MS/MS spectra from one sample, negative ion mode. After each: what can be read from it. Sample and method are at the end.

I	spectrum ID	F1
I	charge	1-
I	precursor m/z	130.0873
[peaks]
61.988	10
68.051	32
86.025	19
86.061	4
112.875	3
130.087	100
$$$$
Main product ions: 86.025 C3H4NO2-, 68.051 C4H6N-. Ion formula C6H12NO2-; adduct and structure open. (p = 1.00). Retention time: 2.2 min. Energy setting: 20.

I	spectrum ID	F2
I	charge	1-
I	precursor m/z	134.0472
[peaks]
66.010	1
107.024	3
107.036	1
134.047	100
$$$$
Ion formula C5H4N5-; adduct and structure open. (p = 1.00). Retention time: 2.1 min. Energy setting: 10.

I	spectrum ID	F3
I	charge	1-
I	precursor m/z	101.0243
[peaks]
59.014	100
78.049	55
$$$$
Ion formula C4H5O3-; adduct and structure open. May be an in-source fragment. (p = 0.95). Retention time: 2.1 min. Energy setting: 40.

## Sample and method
Mass spectrometer: Thermo Orbitrap Exploris 120
Preparation in this study: Cells extracted with cold 80% methanol, sonicated, dried and reconstituted. HILIC (Z-HILIC) LC with Orbitrap Exploris 120, negative ESI, full scan m/z 70-1050 at 120000 resolution, data-dependent MS2.
Run type: pooled QC
Sample: material: Tumor cells; chromatography: HILIC; Atlantis Premier BEH Z-HILIC Column (2.1 × 100 mm, 1.7 μm)
Title: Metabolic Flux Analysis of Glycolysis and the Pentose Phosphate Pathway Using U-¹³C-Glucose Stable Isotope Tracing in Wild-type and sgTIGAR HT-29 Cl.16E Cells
